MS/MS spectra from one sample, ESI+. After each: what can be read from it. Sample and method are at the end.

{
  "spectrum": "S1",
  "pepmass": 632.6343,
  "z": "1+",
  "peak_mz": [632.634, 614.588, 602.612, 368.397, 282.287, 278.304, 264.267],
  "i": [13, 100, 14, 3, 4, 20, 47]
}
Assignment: [M+H-H2O]+ of Cer 18:1;O2/24:0, C42H83NO3 (rule-based lipid annotation). Double-bond positions are not determined. Retention 25.2 min.

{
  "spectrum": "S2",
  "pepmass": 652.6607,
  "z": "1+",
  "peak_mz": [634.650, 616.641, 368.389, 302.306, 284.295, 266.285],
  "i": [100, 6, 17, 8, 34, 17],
  "annotation": ["C42H84NO2+ loss of H2O", "C42H82NO+ loss of 2 H2O", "C24H50NO+", "C18H40NO2+", "C18H38NO+", "C18H36N+"]
}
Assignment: Cer 42:0;O2, C42H85NO3, [M+H]+ (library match). Retention 25.6 min.

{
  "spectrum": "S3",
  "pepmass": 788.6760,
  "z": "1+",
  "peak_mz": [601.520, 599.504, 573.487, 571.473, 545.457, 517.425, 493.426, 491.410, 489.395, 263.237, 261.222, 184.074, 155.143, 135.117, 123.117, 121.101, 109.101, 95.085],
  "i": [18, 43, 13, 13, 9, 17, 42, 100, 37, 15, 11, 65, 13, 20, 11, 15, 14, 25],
  "annotation": ["C39H69O4+", "C39H67O4+", "C37H65O4+", "C37H63O4+", "C35H61O4+", "C33H57O4+", "C31H57O4+", "C31H55O4+", "C31H53O4+", "C18H31O+", "C18H29O+", "", "C10H19O+", "C10H15+", "C9H15+", "C9H13+", "C8H13+", "C7H11+"]
}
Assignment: Level 3: TG 46:4 | C49H86O6 | [M+NH4]+. Retention 25.7 min.

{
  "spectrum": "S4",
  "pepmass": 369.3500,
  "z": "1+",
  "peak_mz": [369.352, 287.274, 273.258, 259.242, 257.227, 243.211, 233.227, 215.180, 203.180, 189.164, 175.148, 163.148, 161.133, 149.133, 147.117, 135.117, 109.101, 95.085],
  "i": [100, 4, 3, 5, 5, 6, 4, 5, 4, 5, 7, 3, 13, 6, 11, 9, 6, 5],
  "annotation": ["precursor", "C21H35+ loss of C6H10", "C20H33+ loss of C7H12", "C19H31+", "C19H29+", "C18H27+", "C17H29+", "C16H23+", "C15H23+", "C14H21+", "C13H19+", "C12H19+", "C12H17+", "C11H17+", "C11H15+", "C10H15+", "C8H13+", "C7H11+"]
}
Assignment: The ion is C27H45+. Likely class: Steroids and steroid derivatives. Retention 25.8 min.

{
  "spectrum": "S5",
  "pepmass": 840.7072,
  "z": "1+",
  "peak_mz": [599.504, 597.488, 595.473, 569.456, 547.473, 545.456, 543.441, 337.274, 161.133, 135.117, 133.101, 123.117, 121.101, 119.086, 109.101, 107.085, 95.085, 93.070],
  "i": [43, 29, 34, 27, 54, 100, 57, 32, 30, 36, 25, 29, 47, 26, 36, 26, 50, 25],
  "annotation": ["C39H67O4+", "C39H65O4+", "C39H63O4+", "C37H61O4+", "C35H63O4+", "C35H61O4+", "C35H59O4+", "C21H37O3+", "C12H17+", "C10H15+", "C10H13+", "C9H15+", "C9H13+", "C9H11+", "C8H13+", "C8H11+", "C7H11+", "C7H9+"]
}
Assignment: [M+NH4]+ of TG 50:6, C53H90O6 (rule-based lipid annotation). Only the total of carbons and double bonds is known. Retention 26.0 min.

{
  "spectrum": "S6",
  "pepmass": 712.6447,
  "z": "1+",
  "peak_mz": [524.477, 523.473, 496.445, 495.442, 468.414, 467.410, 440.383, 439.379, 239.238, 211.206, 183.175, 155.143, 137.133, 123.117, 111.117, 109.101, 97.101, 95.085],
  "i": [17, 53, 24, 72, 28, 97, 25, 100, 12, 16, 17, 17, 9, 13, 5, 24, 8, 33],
  "annotation": ["", "C33H63O4+", "", "C31H59O4+", "", "C29H55O4+", "", "C27H51O4+", "C16H31O+", "C14H27O+", "C12H23O+", "C10H19O+", "C10H17+", "C9H15+", "C8H15+", "C8H13+", "C7H13+", "C7H11+"]
}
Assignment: Level 3: TG 40:0 | C43H82O6 | [M+NH4]+. Sum composition; the individual chains are not resolved. Retention 26.0 min.

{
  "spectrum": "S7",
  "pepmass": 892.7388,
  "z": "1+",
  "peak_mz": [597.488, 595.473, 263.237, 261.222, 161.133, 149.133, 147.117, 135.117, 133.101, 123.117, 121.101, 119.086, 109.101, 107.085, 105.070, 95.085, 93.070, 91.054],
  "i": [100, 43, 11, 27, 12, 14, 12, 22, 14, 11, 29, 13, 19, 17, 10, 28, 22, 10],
  "annotation": ["C39H65O4+", "C39H63O4+", "C18H31O+", "C18H29O+", "C12H17+", "C11H17+", "C11H15+", "C10H15+", "C10H13+", "C9H15+", "C9H13+", "C9H11+", "C8H13+", "C8H11+", "C8H9+", "C7H11+", "C7H9+", "C7H7+"]
}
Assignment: [M+NH4]+ of TG 54:8, C57H94O6 (rule-based lipid annotation). Retention 26.0 min.

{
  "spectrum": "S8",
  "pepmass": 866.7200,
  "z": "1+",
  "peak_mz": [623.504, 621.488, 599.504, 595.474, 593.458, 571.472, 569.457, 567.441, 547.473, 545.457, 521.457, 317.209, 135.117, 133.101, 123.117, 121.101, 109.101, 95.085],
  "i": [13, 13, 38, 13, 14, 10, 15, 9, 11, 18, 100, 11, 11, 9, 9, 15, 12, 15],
  "annotation": ["C41H67O4+", "C41H65O4+", "C39H67O4+", "C39H63O4+", "C39H61O4+", "C37H63O4+", "C37H61O4+", "C37H59O4+", "C35H63O4+", "C35H61O4+", "C33H61O4+", "", "C10H15+", "C10H13+", "C9H15+", "C9H13+", "C8H13+", "C7H11+"]
}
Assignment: triacylglycerol; TG 52:7; C55H92O6; [M+NH4]+. Retention 26.4 min.

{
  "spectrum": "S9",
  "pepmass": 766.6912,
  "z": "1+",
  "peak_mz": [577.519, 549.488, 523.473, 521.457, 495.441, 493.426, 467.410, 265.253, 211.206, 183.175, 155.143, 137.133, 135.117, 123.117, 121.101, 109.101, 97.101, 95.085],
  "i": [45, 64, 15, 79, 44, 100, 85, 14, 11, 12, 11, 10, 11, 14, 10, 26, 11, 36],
  "annotation": ["C37H69O4+", "C35H65O4+", "C33H63O4+", "C33H61O4+", "C31H59O4+", "C31H57O4+", "C29H55O4+", "C18H33O+", "C14H27O+", "C12H23O+", "C10H19O+", "C10H17+", "C10H15+", "C9H15+", "C9H13+", "C8H13+", "C7H13+", "C7H11+"]
}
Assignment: triacylglycerol; TG 44:1; C47H88O6; [M+NH4]+. Retention 26.6 min.

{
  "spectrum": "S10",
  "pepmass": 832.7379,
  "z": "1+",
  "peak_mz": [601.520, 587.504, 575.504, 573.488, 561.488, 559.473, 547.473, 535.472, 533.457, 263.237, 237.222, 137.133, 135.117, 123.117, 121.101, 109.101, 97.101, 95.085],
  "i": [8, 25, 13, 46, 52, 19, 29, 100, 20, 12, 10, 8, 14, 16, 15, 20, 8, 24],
  "annotation": ["C39H69O4+", "C38H67O4+", "C37H67O4+", "C37H65O4+", "C36H65O4+", "C36H63O4+", "C35H63O4+", "C34H63O4+", "C34H61O4+", "C18H31O+", "C16H29O+", "C10H17+", "C10H15+", "C9H15+", "C9H13+", "C8H13+", "C7H13+", "C7H11+"]
}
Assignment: Lipid: TG 49:3 (C52H94O6, [M+NH4]+). Retention 27.0 min.

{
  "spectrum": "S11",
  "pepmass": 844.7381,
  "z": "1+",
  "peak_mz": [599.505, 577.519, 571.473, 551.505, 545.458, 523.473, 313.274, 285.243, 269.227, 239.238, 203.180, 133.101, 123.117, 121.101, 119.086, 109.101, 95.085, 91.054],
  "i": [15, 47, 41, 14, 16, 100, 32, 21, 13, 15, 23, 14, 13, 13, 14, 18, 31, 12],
  "annotation": ["C39H67O4+", "C37H69O4+", "C37H63O4+", "C35H67O4+", "C35H61O4+", "C33H63O4+", "C19H37O3+", "C17H33O3+", "C20H29+", "C16H31O+", "C15H23+", "C10H13+", "C9H15+", "C9H13+", "C9H11+", "C8H13+", "C7H11+", "C7H7+"]
}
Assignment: triacylglycerol; TG 50:4; C53H94O6; [M+NH4]+. Only the total of carbons and double bonds is known. Retention 27.2 min.

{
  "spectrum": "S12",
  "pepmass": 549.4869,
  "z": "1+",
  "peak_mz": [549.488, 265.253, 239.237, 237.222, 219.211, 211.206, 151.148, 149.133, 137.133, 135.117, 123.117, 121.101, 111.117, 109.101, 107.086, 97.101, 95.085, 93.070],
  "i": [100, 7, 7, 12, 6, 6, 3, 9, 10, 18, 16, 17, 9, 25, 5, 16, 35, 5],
  "annotation": ["precursor", "C18H33O+", "C16H31O+", "C16H29O+", "C16H27+", "C14H27O+", "C11H19+", "C11H17+", "C10H17+", "C10H15+", "C9H15+", "C9H13+", "C8H15+", "C8H13+", "C8H11+", "C7H13+", "C7H11+", "C7H9+"]
}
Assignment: The ion is C35H65O4+. Likely class: Glycerolipids. Retention 27.3 min.

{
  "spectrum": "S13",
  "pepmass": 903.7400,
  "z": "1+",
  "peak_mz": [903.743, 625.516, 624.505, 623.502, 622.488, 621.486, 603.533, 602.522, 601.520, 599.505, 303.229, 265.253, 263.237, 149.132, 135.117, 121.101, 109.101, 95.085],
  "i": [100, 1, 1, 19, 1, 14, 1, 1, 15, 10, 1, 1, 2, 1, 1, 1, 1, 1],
  "annotation": ["precursor", "C39H70NaO4+", "", "", "", "", "", "", "", "C39H67O4+", "C18H32NaO2+", "C18H33O+", "C18H31O+", "C11H17+", "C10H15+", "C9H13+", "C8H13+", "C7H11+"]
}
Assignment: Ion C57H100NaO6+, likely [M+Na]+ of C57H100O6; structure open. Retention 27.4 min.

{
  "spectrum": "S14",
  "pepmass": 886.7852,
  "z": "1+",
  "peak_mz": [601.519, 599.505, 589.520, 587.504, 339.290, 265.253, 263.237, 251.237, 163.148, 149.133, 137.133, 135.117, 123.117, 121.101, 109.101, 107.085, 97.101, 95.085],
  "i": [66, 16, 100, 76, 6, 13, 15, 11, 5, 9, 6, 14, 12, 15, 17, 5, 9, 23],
  "annotation": ["C39H69O4+", "C39H67O4+", "C38H69O4+", "C38H67O4+", "C21H39O3+", "C18H33O+", "C18H31O+", "C17H31O+", "C12H19+", "C11H17+", "C10H17+", "C10H15+", "C9H15+", "C9H13+", "C8H13+", "C8H11+", "C7H13+", "C7H11+"]
}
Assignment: Level 3: TG 53:4 | C56H100O6 | [M+NH4]+. Retention 27.5 min.

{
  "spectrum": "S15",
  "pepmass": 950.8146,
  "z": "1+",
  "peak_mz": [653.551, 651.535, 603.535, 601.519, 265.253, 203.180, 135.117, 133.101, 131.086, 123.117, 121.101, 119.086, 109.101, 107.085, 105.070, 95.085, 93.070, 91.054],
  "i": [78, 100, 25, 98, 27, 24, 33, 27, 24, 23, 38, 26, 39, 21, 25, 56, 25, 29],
  "annotation": ["C43H73O4+", "C43H71O4+", "C39H71O4+", "C39H69O4+", "C18H33O+", "C15H23+", "C10H15+", "C10H13+", "C10H11+", "C9H15+", "C9H13+", "C9H11+", "C8H13+", "C8H11+", "C8H9+", "C7H11+", "C7H9+", "C7H7+"]
}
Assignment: triacylglycerol; TG 58:7; C61H104O6; [M+NH4]+. Only the total of carbons and double bonds is known. Retention 27.6 min.

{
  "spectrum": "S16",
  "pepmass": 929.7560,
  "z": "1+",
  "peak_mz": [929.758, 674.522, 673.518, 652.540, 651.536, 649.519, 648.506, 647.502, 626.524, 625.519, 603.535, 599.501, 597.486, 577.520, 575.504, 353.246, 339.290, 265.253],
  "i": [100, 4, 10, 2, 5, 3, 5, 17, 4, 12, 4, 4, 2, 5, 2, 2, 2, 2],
  "annotation": ["precursor", "", "C43H70NaO4+", "", "", "", "", "", "", "", "", "", "", "", "", "C22H34NaO2+", "C21H39O3+", "C18H33O+"]
}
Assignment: Ion C59H102NaO6+, likely [M+Na]+ of C59H102O6; structure open. Likely class: Glycerolipids. Retention 27.6 min.

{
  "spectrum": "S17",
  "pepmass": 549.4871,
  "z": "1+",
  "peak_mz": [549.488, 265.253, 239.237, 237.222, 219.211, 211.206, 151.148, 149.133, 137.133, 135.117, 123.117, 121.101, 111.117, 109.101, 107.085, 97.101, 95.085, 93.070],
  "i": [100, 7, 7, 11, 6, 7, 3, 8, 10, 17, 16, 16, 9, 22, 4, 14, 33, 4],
  "annotation": ["precursor", "C18H33O+", "C16H31O+", "C16H29O+", "C16H27+", "C14H27O+", "C11H19+", "C11H17+", "C10H17+", "C10H15+", "C9H15+", "C9H13+", "C8H15+", "C8H13+", "C8H11+", "C7H13+", "C7H11+", "C7H9+"]
}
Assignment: The ion is C35H65O4+. Retention 27.7 min.

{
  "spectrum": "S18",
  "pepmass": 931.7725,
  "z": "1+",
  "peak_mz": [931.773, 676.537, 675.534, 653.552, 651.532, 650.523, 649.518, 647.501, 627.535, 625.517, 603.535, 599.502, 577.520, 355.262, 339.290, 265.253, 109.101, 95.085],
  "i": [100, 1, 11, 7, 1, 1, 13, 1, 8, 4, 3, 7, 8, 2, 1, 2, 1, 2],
  "annotation": ["precursor", "", "C43H72NaO4+", "C43H73O4+", "C41H72NaO4+", "", "", "C41H68NaO4+", "", "", "", "", "", "C22H36NaO2+", "C21H39O3+", "C18H33O+", "C8H13+", "C7H11+"]
}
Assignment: Ion C59H104NaO6+, likely [M+Na]+ of C59H104O6; structure open. Likely class: Glycerolipids. Retention 28.0 min.

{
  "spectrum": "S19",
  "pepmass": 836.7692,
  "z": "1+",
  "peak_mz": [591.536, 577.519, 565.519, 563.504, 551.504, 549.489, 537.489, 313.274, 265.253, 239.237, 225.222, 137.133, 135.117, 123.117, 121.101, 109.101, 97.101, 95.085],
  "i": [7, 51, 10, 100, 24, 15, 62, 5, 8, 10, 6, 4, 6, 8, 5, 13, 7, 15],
  "annotation": ["C38H71O4+", "C37H69O4+", "C36H69O4+", "C36H67O4+", "C35H67O4+", "C35H65O4+", "C34H65O4+", "C19H37O3+", "C18H33O+", "C16H31O+", "C15H29O+", "C10H17+", "C10H15+", "C9H15+", "C9H13+", "C8H13+", "C7H13+", "C7H11+"]
}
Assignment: Lipid: TG 49:1 (C52H98O6, [M+NH4]+). Retention 28.1 min.

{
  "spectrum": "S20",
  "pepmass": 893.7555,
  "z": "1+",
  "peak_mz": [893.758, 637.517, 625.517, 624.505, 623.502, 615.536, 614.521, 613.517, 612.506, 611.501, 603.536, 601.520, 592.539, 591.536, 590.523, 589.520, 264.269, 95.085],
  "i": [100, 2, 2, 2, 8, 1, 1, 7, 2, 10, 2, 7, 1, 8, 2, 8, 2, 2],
  "annotation": ["precursor", "C40H70NaO4+", "", "", "C39H68NaO4+", "C40H71O4+", "", "", "", "", "C39H71O4+", "", "", "C38H71O4+", "", "C38H69O4+", "", "C7H11+"]
}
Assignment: Ion C56H102NaO6+, likely [M+Na]+ of C56H102O6; structure open. Likely class: Glycerolipids. Retention 28.1 min.

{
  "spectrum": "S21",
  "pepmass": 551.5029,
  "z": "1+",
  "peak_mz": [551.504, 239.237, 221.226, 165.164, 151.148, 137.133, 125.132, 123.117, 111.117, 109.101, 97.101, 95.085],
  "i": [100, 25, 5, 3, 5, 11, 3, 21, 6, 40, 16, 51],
  "annotation": ["precursor", "C16H31O+", "C16H29+", "C12H21+", "C11H19+", "C10H17+", "C9H17+", "C9H15+", "C8H15+", "C8H13+", "C7H13+", "C7H11+"]
}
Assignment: The ion is C35H67O4+. Likely class: Glycerolipids. Retention 28.2 min.

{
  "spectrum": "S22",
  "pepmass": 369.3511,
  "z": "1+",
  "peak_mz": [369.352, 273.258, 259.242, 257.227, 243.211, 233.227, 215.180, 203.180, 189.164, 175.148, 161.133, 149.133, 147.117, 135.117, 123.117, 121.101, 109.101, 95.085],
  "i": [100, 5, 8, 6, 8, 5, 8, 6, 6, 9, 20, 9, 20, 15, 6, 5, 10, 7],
  "annotation": ["precursor", "C20H33+ loss of C7H12", "C19H31+", "C19H29+", "C18H27+", "C17H29+", "C16H23+", "C15H23+", "C14H21+", "C13H19+", "C12H17+", "C11H17+", "C11H15+", "C10H15+", "C9H15+", "C9H13+", "C8H13+", "C7H11+"]
}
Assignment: The ion is C27H45+. Likely class: Steroids and steroid derivatives. May be an in-source fragment. Retention 28.3 min.

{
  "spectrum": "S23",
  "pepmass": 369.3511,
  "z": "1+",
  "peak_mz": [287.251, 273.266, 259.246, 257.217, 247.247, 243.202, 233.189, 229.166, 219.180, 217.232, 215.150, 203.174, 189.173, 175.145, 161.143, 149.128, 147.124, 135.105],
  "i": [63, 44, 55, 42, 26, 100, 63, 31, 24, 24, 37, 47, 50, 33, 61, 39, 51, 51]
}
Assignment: No confident match or formula. Retention 28.3 min.

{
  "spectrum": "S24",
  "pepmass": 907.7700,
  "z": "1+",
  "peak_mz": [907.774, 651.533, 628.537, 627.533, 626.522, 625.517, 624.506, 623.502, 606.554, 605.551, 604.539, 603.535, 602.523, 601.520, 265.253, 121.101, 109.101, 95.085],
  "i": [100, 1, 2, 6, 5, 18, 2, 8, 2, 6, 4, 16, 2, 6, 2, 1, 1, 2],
  "annotation": ["precursor", "C41H72NaO4+", "", "", "", "", "", "C39H68NaO4+", "", "C39H73O4+", "", "", "", "C39H69O4+", "C18H33O+", "C9H13+", "C8H13+", "C7H11+"]
}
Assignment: Ion C57H104NaO6+, likely [M+Na]+ of C57H104O6; structure open. Likely class: Glycerolipids. Retention 28.3 min.

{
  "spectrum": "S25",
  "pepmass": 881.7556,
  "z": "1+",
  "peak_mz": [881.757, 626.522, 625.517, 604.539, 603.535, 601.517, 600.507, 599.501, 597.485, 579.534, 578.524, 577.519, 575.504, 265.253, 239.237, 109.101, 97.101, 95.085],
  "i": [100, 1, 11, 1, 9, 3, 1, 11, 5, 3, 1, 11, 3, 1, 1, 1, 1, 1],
  "annotation": ["precursor", "", "C39H70NaO4+", "", "", "", "", "", "C37H66NaO4+", "", "", "", "C37H67O4+", "C18H33O+", "C16H31O+", "C8H13+", "C7H13+", "C7H11+"]
}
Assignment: Ion C55H102NaO6+, likely [M+Na]+ of C55H102O6; structure open. Likely class: Glycerolipids. Retention 28.4 min.

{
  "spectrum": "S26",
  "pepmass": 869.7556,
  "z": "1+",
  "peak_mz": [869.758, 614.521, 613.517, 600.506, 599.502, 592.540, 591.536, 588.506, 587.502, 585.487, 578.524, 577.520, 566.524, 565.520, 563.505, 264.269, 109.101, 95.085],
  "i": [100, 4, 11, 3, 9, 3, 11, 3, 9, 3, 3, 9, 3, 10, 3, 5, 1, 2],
  "annotation": ["precursor", "", "C38H70NaO4+", "", "C37H68NaO4+", "", "C38H71O4+", "", "", "C36H66NaO4+", "", "C37H69O4+", "", "C36H69O4+", "C36H67O4+", "", "C8H13+", "C7H11+"]
}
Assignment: Ion C54H102NaO6+, likely [M+Na]+ of C54H102O6; structure open. Likely class: Glycerolipids. Retention 28.5 min.

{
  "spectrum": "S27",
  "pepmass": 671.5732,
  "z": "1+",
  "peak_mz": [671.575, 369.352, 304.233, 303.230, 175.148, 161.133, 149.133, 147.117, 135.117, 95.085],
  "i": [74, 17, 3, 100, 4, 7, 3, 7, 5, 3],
  "annotation": ["precursor", "C27H45+", "", "C18H32NaO2+", "", "C12H17+", "", "", "", ""]
}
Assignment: [M+Na]+ of C45H76O2. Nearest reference: CE 18:2; the fit is partial. Compound class: cholesteryl ester. Retention 28.6 min.

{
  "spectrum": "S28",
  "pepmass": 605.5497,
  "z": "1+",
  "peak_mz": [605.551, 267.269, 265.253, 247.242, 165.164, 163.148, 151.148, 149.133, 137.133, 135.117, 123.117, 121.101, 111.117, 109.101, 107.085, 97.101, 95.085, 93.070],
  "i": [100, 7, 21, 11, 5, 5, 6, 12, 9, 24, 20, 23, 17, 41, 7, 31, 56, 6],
  "annotation": ["precursor", "C18H35O+", "C18H33O+", "C18H31+", "C12H21+", "C12H19+", "C11H19+", "C11H17+", "C10H17+", "C10H15+", "C9H15+", "C9H13+", "C8H15+", "C8H13+", "C8H11+", "C7H13+", "C7H11+", "C7H9+"]
}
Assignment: The ion is C39H73O4+. Likely class: Glycerolipids. Retention 28.8 min.

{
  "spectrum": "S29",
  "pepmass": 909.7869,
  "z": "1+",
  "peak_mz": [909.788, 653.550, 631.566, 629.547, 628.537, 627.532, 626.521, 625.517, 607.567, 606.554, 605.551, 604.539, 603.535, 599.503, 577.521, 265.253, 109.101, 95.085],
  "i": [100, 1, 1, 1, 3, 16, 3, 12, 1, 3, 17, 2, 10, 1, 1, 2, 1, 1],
  "annotation": ["precursor", "C41H74NaO4+", "", "C39H74NaO4+", "", "", "", "C39H70NaO4+", "C39H75O4+", "", "", "", "", "", "C37H69O4+", "C18H33O+", "C8H13+", "C7H11+"]
}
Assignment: Ion C57H106NaO6+, likely [M+Na]+ of C57H106O6; structure open. Likely class: Glycerolipids. Retention 28.9 min.

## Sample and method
Acquired on: LTQ Velos ETD
Run type: pooled QC
Method: LC-MS/MS lipidomics positive mode
Title: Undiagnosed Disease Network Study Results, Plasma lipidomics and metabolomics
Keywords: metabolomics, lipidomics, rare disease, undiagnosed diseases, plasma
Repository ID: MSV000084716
